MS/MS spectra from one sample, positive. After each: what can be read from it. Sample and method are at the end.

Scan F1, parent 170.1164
strong [over 30%]: m/z 79.0538 [C6H7+ loss of C3H9NO2] 83.0851 [C6H11+ loss of C3H5NO2] 97.1005 [C7H13+ loss of C2H3NO2] 107.0847 [C8H11+ loss of CH5NO2] 124.1112 [C8H14N+ loss of CH2O2] 125.0952 [C8H13O+ loss of CH3NO] 135.0794 [C9H11O+ loss of H2O + NH3] 142.1216 [C8H16NO+ loss of CO] 170.1163 [C9H16NO2+ precursor]
medium [10 to 30%]: m/z 81.0695 [C6H9+ loss of C3H7NO2] 86.0595 [C4H8NO+ loss of C5H8O] 93.0692 [C7H9+ loss of C2H7NO2] 100.1113 [C6H14N+ loss of C3H2O2] 153.0899 [C9H13O2+ loss of NH3]
-> The ion is C9H16NO2+. RT = 3.8 min

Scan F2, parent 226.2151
strong [over 30%]: m/z 90.0908 [C4H12NO+] 158.1530 [C9H20NO+ loss of C5H8] 226.2151 [C14H28NO+ precursor]
medium [10 to 30%]: m/z 102.0907 [C5H12NO+] 156.1373 [C9H18NO+ loss of C5H10]
weak [up to 10%]: m/z 84.0803 [C5H10N+] 88.0752
-> The ion is C14H28NO+. RT = 3.8 min

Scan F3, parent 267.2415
strong [over 30%]: m/z 114.0906 [C6H12NO+] 131.1170 [C6H15N2O+] 199.1791 [C11H23N2O+ loss of C5H8] 244.0840 267.2413 [C16H31N2O+ precursor]
weak [up to 10%]: m/z 84.0803 93.0693 95.0849 108.0801 112.0749 143.1168 [C7H15N2O+] 197.1635 [C11H21N2O+ loss of C5H10] 226.0734 262.0947
-> C16H31N2O+; most likely C16H30N2O as [M+H]+. No structure assigned. RT = 3.8 min

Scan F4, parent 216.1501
strong [over 30%]: m/z 134.0722 [C6H13ClN+ loss of C6H10] 216.1501 [C12H23ClN+ precursor]
medium [10 to 30%]: m/z 83.0851 [C6H11+]
weak [up to 10%]: m/z 81.0695 [C6H9+] 98.0958 [C6H12N+] 117.0457 155.1250 173.1353
-> C12H23ClN+; most likely C12H22ClN as [M+H]+. No structure assigned. RT = 3.9 min.
Possible structures for C12H22ClN [M+H]+ (probability): 2-chloro-N-cyclohexylcyclohexan-1-amine, ClC1CCCCC1NC1CCCCC1, p=0.36 | 4-chloro-N-cyclohexylcyclohexan-1-amine, ClC1CCC(NC2CCCCC2)CC1, p=0.06 | N-[(3-chlorocyclopentyl)methyl]cyclohexanamine, ClC1CCC(CNC2CCCCC2)C1, p=0.05 | N-[(2-chlorocyclopentyl)methyl]cyclohexanamine, ClC1CCCC1CNC1CCCCC1, p=0.04 | other, p=0.49

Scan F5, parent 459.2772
strong [over 30%]: m/z 89.0592 [C4H9O2+] 133.0850 [C6H13O3+]
medium [10 to 30%]: m/z 177.1110 [C8H17O4+]
weak [up to 10%]: m/z 86.0959 87.0436 [C4H7O2+] 107.0696 131.0694
-> [M+H]+ of C20H42O11: decaethylene glycol, OCCOCCOCCOCCOCCOCCOCCOCCOCCOCCO. Class: Organooxygen compounds. RT = 3.9 min.
Possible structures for C20H42O11 [M+H]+ (probability): decaethylene glycol, OCCOCCOCCOCCOCCOCCOCCOCCOCCOCCO, p=0.92 | other, p=0.08

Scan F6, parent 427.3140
strong [over 30%]: m/z 114.0906 [C6H12NO+] 147.1118 [C6H15N2O2+] 215.1741 [C11H23N2O2+] 427.3140 [C23H43N2O5+ precursor]
medium [10 to 30%]: m/z 81.0695 [C6H9+] 101.0591 [C5H9O2+] 130.0853 [C6H12NO2+] 151.1107 [C10H15O+] 159.1158 [C12H15+] 197.1635 [C11H21N2O+] 341.2412 [C18H33N2O4+ loss of C5H10O] 409.3038 [C23H41N2O4+ loss of H2O]
weak [up to 10%]: m/z 149.1314 [C11H17+] 195.1366 [C12H19O2+]
-> C23H43N2O5+; most likely C23H42N2O5 as [M+H]+. No structure assigned. RT = 4.0 min

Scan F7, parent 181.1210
strong [over 30%]: m/z 83.0487 [C5H7O+ loss of C6H10O] 125.0588 [C7H9O2+ loss of C4H8] 163.1105 [C11H15O+ loss of H2O] 181.1209 [C11H17O2+ precursor]
medium [10 to 30%]: m/z 95.0485 [C6H7O+ loss of C5H10O] 97.0641 [C6H9O+ loss of C5H8O]
weak [up to 10%]: m/z 93.0692 [C7H9+ loss of C4H8O2] 107.0847 [C8H11+ loss of C3H6O2] 121.0639 [C8H9O+ loss of C3H8O] 121.1003 [C9H13+ loss of C2H4O2] 135.0794 [C9H11O+ loss of C2H6O] 139.0743 [C8H11O2+ loss of C3H6] 145.1001 [C11H13+ loss of 2 H2O] 163.0744
-> C11H17O2+; most likely C11H16O2 as [M+H]+. No structure assigned. RT = 4.0 min.
Possible structures for C11H16O2 [M+H]+ (probability): 3-methyl-1-(7-oxabicyclo[2.2.1]heptan-2-yl)but-2-en-1-one, CC(C)=CC(=O)C1CC2CCC1O2, p=0.10 | 2,2-dimethyl-5,6,7,8-tetrahydro-3H-chromen-4-one, CC1(C)CC(=O)C2=C(CCCC2)O1, p=0.06 | CC(C)=CC(=O)CC1CCCC1=O (in silico), p=0.03 | other, p=0.81

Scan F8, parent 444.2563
strong [over 30%]: m/z 96.0801 [C6H10N+] 444.2564 [C22H38NO8+ precursor]
medium [10 to 30%]: m/z 94.0645 [C6H8N+] 114.0906 [C6H12NO+]
weak [up to 10%]: m/z 79.0539 [C6H7+] 81.0570 89.0591 97.0641 [C6H9O+] 101.0590 [C5H9O2+] 426.2458 [C22H36NO7+ loss of H2O]
-> Best ion formula, uncertain: C22H38NO8+. RT = 4.0 min

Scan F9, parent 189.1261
strong [over 30%]: m/z 171.1156 [C13H15+ loss of H2O] 189.1260 [C13H17O+ precursor]
medium [10 to 30%]: m/z 145.1002 [C11H13+ loss of C2H4O] 147.1158 [C11H15+ loss of C2H2O] 156.0923 [C12H12+•] 159.1158 [C12H15+ loss of CH2O]
weak [up to 10%]: m/z 105.0692 [C8H9+ loss of C5H8O] 119.0847 [C9H11+ loss of C4H6O] 131.0846 133.0638 [C9H9O+ loss of C4H8] 133.1002 143.0846 [C11H11+ loss of C2H6O] 147.0794 [C10H11O+ loss of C3H6] 174.1027
-> The ion is C13H17O+. RT = 4.0 min

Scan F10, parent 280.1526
strong [over 30%]: m/z 85.0643 [C5H9O+] 196.0955 [C10H14NO3+ loss of C5H8O] 280.1525 [C15H22NO4+ precursor]
weak [up to 10%]: m/z 136.0748 151.0744 [C9H11O2+] 154.0852 [C8H12NO2+] 178.0851 [C10H12NO2+] 179.0690 [C10H11O3+] 220.1319 262.1419 [C15H20NO3+ loss of H2O] 271.2023
-> The ion is C15H22NO4+. RT = 4.0 min

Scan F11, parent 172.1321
strong [over 30%]: m/z 109.1004 [C8H13+ loss of CH5NO2]
medium [10 to 30%]: m/z 148.9759 155.1055 [C9H15O2+ loss of NH3]
weak [up to 10%]: m/z 81.0694 [C6H9+ loss of C3H9NO2] 83.0850 [C6H11+ loss of C3H7NO2] 91.0536 93.0692 95.0848 [C7H11+ loss of C2H7NO2] 111.0796 [C7H11O+ loss of C2H7NO] 119.0846 [C9H11+ loss of 2 H2O + NH3] 125.9600 130.9654 137.0951 [C9H13O+ loss of H2O + NH3] 172.1321 [C9H18NO2+ precursor]
-> The ion is C9H18NO2+. RT = 4.0 min

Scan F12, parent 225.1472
strong [over 30%]: m/z 85.0279 [C4H5O2+] 123.1159 [C9H15+]
medium [10 to 30%]: m/z 109.1004 [C8H13+] 113.0589 [C6H9O2+] 149.0951 [C10H13O+ loss of C3H8O2] 165.0899 [C10H13O2+ loss of C3H8O] 207.1366 [C13H19O2+ loss of H2O]
weak [up to 10%]: m/z 81.0695 [C6H9+] 121.1003 [C9H13+] 123.0798 [C8H11O+] 125.0588 [C7H9O2+] 147.0794 [C10H11O+ loss of C3H10O2] 189.1260 [C13H17O+ loss of 2 H2O] 225.1470 [C13H21O3+ precursor]
-> The ion is C13H21O3+. RT = 4.0 min

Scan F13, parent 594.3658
strong [over 30%]: m/z 89.0592 [C4H9O2+] 133.0850 [C6H13O3+]
medium [10 to 30%]: m/z 87.0436 [C4H7O2+] 101.0591 145.0849 177.1110 [C8H17O4+] 577.3394 [C25H53O14+ loss of NH3]
weak [up to 10%]: m/z 99.0433 131.0697 [C6H11O3+] 195.1210 221.1371 [C10H21O5+] 239.1473 283.1738 327.1991
-> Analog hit: dodecaethylene glycol | OCCOCCOCCOCCOCCOCCOCCOCCOCCOCCOCCOCCO | [M+NH4]+ | delta +30.0106 | +CH2O. Likely C25H52O14, observed as [M+NH4]+. Treat the relationship as a lead only. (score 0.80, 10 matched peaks). RT = 4.0 min

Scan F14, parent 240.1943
strong [over 30%]: m/z 104.0699 [C4H10NO2+] 172.1320 [C9H18NO2+ loss of C5H8] 240.1942 [C14H26NO2+ precursor]
medium [10 to 30%]: m/z 86.0595 [C4H8NO+] 87.0435 [C4H7O2+] 116.0698 [C5H10NO2+]
weak [up to 10%]: m/z 84.0803 [C5H10N+] 98.0594 [C5H8NO+] 102.0542 136.0747 154.1214 [C9H16NO+ loss of C5H10O] 170.1164 [C9H16NO2+ loss of C5H10]
-> C14H26NO2+; most likely C14H25NO2 as [M+H]+. No structure assigned. RT = 4.0 min.
Possible structures for C14H25NO2 [M+H]+ (probability): CC(C)=CCN(CC=C(C)C)CCCC(=O)O (in silico), p=0.11 | other, p=0.89

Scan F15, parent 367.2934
strong [over 30%]: m/z 114.0906 [C6H12NO+] 131.1170 [C6H15N2O+] 367.2934 [C21H39N2O3+ precursor]
medium [10 to 30%]: m/z 81.0695 [C6H9+] 93.0693 [C7H9+] 145.1002 [C11H13+] 159.1159 [C12H15+] 201.1623 [C15H21+] 331.2719 [C21H35N2O+ loss of 2 H2O]
weak [up to 10%]: m/z 107.0848 [C8H11+] 119.0847 [C9H11+] 121.1004 [C9H13+] 123.1160 [C9H15+] 322.1377
-> Level 4: C21H38N2O3 | [M+H]+. RT = 4.1 min

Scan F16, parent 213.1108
strong [over 30%]: m/z 99.0434 [C5H7O2+] 139.0744 [C8H11O2+ loss of C3H6O2]
medium [10 to 30%]: m/z 97.0642 [C6H9O+] 111.0797 [C7H11O+] 113.0589 [C6H9O2+] 153.0900 [C9H13O2+ loss of C2H4O2]
weak [up to 10%]: m/z 95.0485 [C6H7O+] 101.0590 [C5H9O2+] 111.0433 [C6H7O2+] 123.0432 [C7H7O2+ loss of C4H10O2] 125.0589 [C7H9O2+ loss of C4H8O2] 129.0901 [C7H13O2+ loss of C4H4O2] 171.1004 [C9H15O3+ loss of C2H2O] 195.1005 [C11H15O3+ loss of H2O]
-> C11H17O4+; most likely C11H16O4 as [M+H]+. No structure assigned. RT = 4.1 min

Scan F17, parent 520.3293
strong [over 30%]: m/z 89.0592 [C4H9O2+] 133.0850 [C6H13O3+]
medium [10 to 30%]: m/z 177.1110 [C8H17O4+] 503.3030 [C22H47O12+ loss of NH3]
weak [up to 10%]: m/z 87.0436 [C4H7O2+] 131.0695 [C6H11O3+] 221.1371 [C10H21O5+] 283.1736
-> Level 2: undecaethylene glycol | C22H46O12 | [M+NH4]+ | C(COCCOCCO)OCCOCCOCCOCCOCCOCCOCCOCCO. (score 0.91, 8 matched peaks). RT = 4.1 min

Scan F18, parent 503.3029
strong [over 30%]: m/z 89.0592 [C4H9O2+] 133.0850 [C6H13O3+]
medium [10 to 30%]: m/z 177.1110 [C8H17O4+]
weak [up to 10%]: m/z 87.0436 [C4H7O2+] 107.0697 [C4H11O3+] 131.0695 [C6H11O3+]
-> undecaethylene glycol, C22H46O12, [M+H]+, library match (level 2). SMILES OCCOCCOCCOCCOCCOCCOCCOCCOCCOCCOCCO. Class: Organooxygen compounds. RT = 4.1 min

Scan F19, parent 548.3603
strong [over 30%]: m/z 89.0592 [C4H9O2+] 133.0851 [C6H13O3+]
medium [10 to 30%]: m/z 177.1110 [C8H17O4+] 503.3019 [C22H47O12+ loss of C2H7N] 530.3237 548.3585 [C24H54NO12+ precursor]
weak [up to 10%]: m/z 87.0437 [C4H7O2+] 95.0482 107.0848 [C8H11+] 124.1116 135.0796 [C9H11O+] 138.0907 221.1367 [C10H21O5+] 327.2014
-> C24H54NO12+; most likely C24H50O12 as [M+NH4]+. No structure assigned. Class: Organooxygen compounds. RT = 4.1 min.
Possible structures for C24H50O12 [M+NH4]+ (probability): CCOCCOCCOCCOCCOCCOCCOCCOCCOCCOCCOCCO (in silico), p=0.13 | other, p=0.87

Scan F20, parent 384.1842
strong [over 30%]: m/z 117.0539 [C5H9O3+] 233.1006 [C10H17O6+]
medium [10 to 30%]: m/z 113.0590 [C6H9O2+] 159.0643 [C7H11O4+] 173.0798 [C8H13O4+] 191.0902 [C8H15O5+] 349.1473 [C15H25O9+ loss of H2O + NH3]
weak [up to 10%]: m/z 75.0438 85.0279 131.0694 171.0641 [C8H11O4+] 242.1158 289.1263 [C13H21O7+ loss of C2H9NO3] 375.2212
-> C15H30NO10+; most likely C15H26O10 as [M+NH4]+. No structure assigned. RT = 4.1 min.
Possible structures for C15H26O10 [M+NH4]+ (probability): CC(=O)OCC(O)COCC(COCC(O)COC(C)=O)OC(C)=O, p=0.13 | other, p=0.87

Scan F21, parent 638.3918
strong [over 30%]: m/z 89.0592 [C4H9O2+] 133.0850 [C6H13O3+]
medium [10 to 30%]: m/z 87.0435 [C4H7O2+] 101.0591 [C5H9O2+] 177.1109 [C8H17O4+]
weak [up to 10%]: m/z 99.0434 131.0694 145.0849 [C7H13O3+] 189.1109 [C9H17O4+] 195.1214 221.1370 239.1475 [C10H23O6+] 283.1733 621.3652 [C27H57O15+ loss of NH3]
-> C27H60NO15+; most likely C27H56O15 as [M+NH4]+. No structure assigned. RT = 4.2 min.
Possible structures for C27H56O15 [M+NH4]+ (probability): OCCOCCOCCOCCOCCOCCOCCOCCOCCOCCOCCOCOCCOCCO, p=0.11 | OCCOCCOCCOCCOCCOCCOCC(O)COCCOCCOCCOCCOCCOCCO (in silico), p=0.10 | other, p=0.79

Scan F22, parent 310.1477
strong [over 30%]: m/z 117.0537 [C5H9O3+] 159.0640 [C7H11O4+]
medium [10 to 30%]: m/z 233.1003 [C10H17O6+ loss of C2H7NO2] 275.1104 [C12H19O7+ loss of H2O + NH3]
weak [up to 10%]: m/z 113.0589 173.0795 [C8H13O4+] 191.0899
-> The ion is C12H24NO8+. Class: Glycerolipids. RT = 4.2 min

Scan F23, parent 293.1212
strong [over 30%]: m/z 117.0538 [C5H9O3+] 159.0641 [C7H11O4+]
medium [10 to 30%]: m/z 222.2201
weak [up to 10%]: m/z 75.0438 84.0803 113.0590 138.1267 152.1424 154.1580 173.0797 [C8H13O4+] 191.0900 [C8H15O5+] 225.2310 233.1003 [C10H17O6+ loss of C2H4O2] 275.1104 [C12H19O7+ loss of H2O]
-> C12H21O8+; most likely C12H20O8 as [M+H]+. No structure assigned. Class: Glycerolipids. RT = 4.2 min.
Possible structures for C12H20O8 [M+H]+ (probability): [3-(2,3-diacetyloxypropoxy)-2-hydroxypropyl] acetate, CC(=O)OCC(O)COCC(COC(C)=O)OC(C)=O, p=0.18 | CC(=O)OCC(COCC(CO)OC(C)=O)OC(C)=O, p=0.15 | [2-(2,3-diacetyloxypropoxy)-3-hydroxypropyl] acetate, CC(=O)OCC(CO)OCC(COC(C)=O)OC(C)=O, p=0.10 | other, p=0.57

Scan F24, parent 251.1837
strong [over 30%]: m/z 117.0902 [C6H13O2+]
medium [10 to 30%]: m/z 175.1317 [C9H19O3+ loss of C3H8O2] 251.1835 [C12H27O5+ precursor]
weak [up to 10%]: m/z 93.0693 95.0485 99.0798 [C6H11O+] 107.0848 121.1004 [C9H13+] 135.1006 [C6H15O3+] 145.1007 149.0952 151.0744 191.1048 193.1421
-> C12H27O5+; most likely C12H26O5 as [M+H]+. No structure assigned. Class: Organooxygen compounds. RT = 4.2 min.
Possible structures for C12H26O5 [M+H]+ (probability): Tetrapropylene glycol, CC(O)COC(C)COC(C)COC(C)CO, p=0.16 | 3-[3-[3-(3-hydroxypropoxy)propoxy]propoxy]propan-1-ol, OCCCOCCCOCCCOCCCO, p=0.07 | CC(O)COC(C)COCC(C)OCC(C)O, p=0.06 | CC(O)COCC(C)OC(C)COCC(C)O, p=0.04 | other, p=0.67

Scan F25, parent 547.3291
strong [over 30%]: m/z 89.0592 [C4H9O2+] 133.0851 [C6H13O3+]
medium [10 to 30%]: m/z 87.0436 [C4H7O2+] 177.1111 [C8H17O4+]
weak [up to 10%]: m/z 107.0696 131.0694 547.3353 [C24H51O13+ precursor]
-> The ion is C24H51O13+. Class: Organooxygen compounds. RT = 4.2 min

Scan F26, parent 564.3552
strong [over 30%]: m/z 89.0592 [C4H9O2+] 133.0850 [C6H13O3+]
medium [10 to 30%]: m/z 87.0436 [C4H7O2+] 177.1110 [C8H17O4+]
weak [up to 10%]: m/z 131.0694 [C6H11O3+] 175.0953 [C8H15O4+] 221.1370 [C10H21O5+] 547.3288 [C24H51O13+ loss of NH3]
-> C24H50O13, seen as [M+NH4]+. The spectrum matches dodecaethylene glycol, O(CCOCCOCCO)CCOCCOCCOCCOCCOCCOCCOCCOCCO (MSI level 2). (Organooxygen compounds). RT = 4.2 min

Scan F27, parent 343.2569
strong [over 30%]: m/z 140.0935 157.0963 [C7H13N2O2+] 243.1689 [C12H23N2O3+]
medium [10 to 30%]: m/z 88.0752 [C4H10NO+] 139.0857 [C7H11N2O+] 225.1584 [C12H21N2O2+] 311.2307 [C17H31N2O3+ loss of CH4O] 343.2574 [C18H35N2O4+ precursor]
weak [up to 10%]: m/z 84.0804 [C5H10N+] 111.0909 [C6H11N2+] 112.0750 [C6H10NO+] 114.0906 [C6H12NO+] 142.0854 [C7H12NO2+] 257.1845 [C13H25N2O3+ loss of C5H10O]
-> Best ion formula, uncertain: C18H35N2O4+. RT = 4.3 min

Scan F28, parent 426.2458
strong [over 30%]: m/z 96.0801
medium [10 to 30%]: m/z 94.0645 426.2454 [C22H36NO7+ precursor]
weak [up to 10%]: m/z 79.0538 [C6H7+] 81.0569 81.0694 114.0905 172.1319
-> Precursor ion composition C22H36NO7+; no structure assigned. RT = 4.3 min

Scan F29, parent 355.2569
strong [over 30%]: m/z 81.0695 [C6H9+] 109.0641 [C7H9O+] 141.0900 [C8H13O2+]
medium [10 to 30%]: m/z 99.0798 [C6H11O+] 114.0906 [C6H12NO+] 147.1118 [C6H15N2O2+] 287.1946 [C14H27N2O4+ loss of C5H8] 355.2572 [C19H35N2O4+ precursor]
weak [up to 10%]: m/z 112.0749 215.1740 [C11H23N2O2+] 226.9989 269.1844 314.0426 332.0532
-> C19H35N2O4+; most likely C19H34N2O4 as [M+H]+. No structure assigned. RT = 4.3 min

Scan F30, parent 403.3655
strong [over 30%]: m/z 93.0693 [C7H9+] 182.1528 [C11H20NO+] 222.2203 [C15H28N+]
medium [10 to 30%]: m/z 111.0797 [C7H11O+] 403.3651 [C26H47N2O+ precursor]
weak [up to 10%]: m/z 83.0851 84.0803 [C5H10N+] 91.0537 [C7H7+] 95.0485 138.1267 [C9H16N+] 140.1426 152.1426 154.1580 [C10H20N+] 180.1370 [C11H18NO+]
-> Best ion formula, uncertain: C26H47N2O+. RT = 4.4 min

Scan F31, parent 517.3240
strong [over 30%]: m/z 396.2876 [C26H38NO2+] 414.2980 [C26H40NO3+] 456.3083 [C28H42NO4+ loss of CH3NO2] 500.2978 [C29H42NO6+ loss of NH3] 517.3264 [C29H45N2O6+ precursor]
weak [up to 10%]: m/z 81.0684 [C6H9+] 93.0681 95.0836 107.0835 181.1001 [C14H13+] 234.1478 [C14H20NO2+] 354.2404 [C23H32NO2+] 378.2769 [C26H36NO+] 438.2974 [C28H40NO3+ loss of CH5NO3]
-> The ion is C29H45N2O6+. RT = 4.4 min

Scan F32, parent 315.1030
strong [over 30%]: m/z 255.0824 [C10H16NaO6+ loss of C2H4O2] 315.1032 [C12H20NaO8+ precursor]
medium [10 to 30%]: m/z 117.0539 [C5H9O3+]
weak [up to 10%]: m/z 113.0589 173.0798 [C8H13O4+] 191.0900 196.0844 233.0677 233.1007 [C10H17O6+ loss of C2H3NaO2] 271.1271 277.0945 293.1416 306.1460
-> C12H20NaO8+; most likely C12H20O8 as [M+Na]+. No structure assigned. Class: Glycerolipids. RT = 4.4 min.
Possible structures for C12H20O8 [M+Na]+ (probability): [3-(2,3-diacetyloxypropoxy)-2-hydroxypropyl] acetate, CC(=O)OCC(O)COCC(COC(C)=O)OC(C)=O, p=0.33 | CC(=O)OCC(COCC(CO)OC(C)=O)OC(C)=O, p=0.16 | [2-(2,3-diacetyloxypropoxy)-3-hydroxypropyl] acetate, CC(=O)OCC(CO)OCC(COC(C)=O)OC(C)=O, p=0.09 | [3-acetyloxy-2-(2-acetyloxy-1-methoxyethoxy)propyl] acetate, COC(COC(C)=O)OC(COC(C)=O)COC(C)=O, p=0.03 | other, p=0.39

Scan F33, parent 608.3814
strong [over 30%]: m/z 89.0592 [C4H9O2+] 133.0851 [C6H13O3+]
medium [10 to 30%]: m/z 87.0436 [C4H7O2+] 177.1110 [C8H17O4+]
weak [up to 10%]: m/z 131.0694 175.0954 221.1369 [C10H21O5+] 591.3546 [C26H55O14+ loss of NH3]
-> Level 3: C26H54O14 | [M+NH4]+ | HO-PEG13-OH or isomer | OCCOCCOCCOCCOCCOCCOCCOCCOCCOCCOCCOCCOCCO. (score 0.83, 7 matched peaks). RT = 4.4 min

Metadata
Source given for the study: environmental samples
MS platform: Q Exactive
Preparation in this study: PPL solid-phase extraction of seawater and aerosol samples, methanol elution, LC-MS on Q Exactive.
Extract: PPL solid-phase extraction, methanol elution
Time: bloom 1
Title: IIN - MART2018 Sea Spray Aerosol
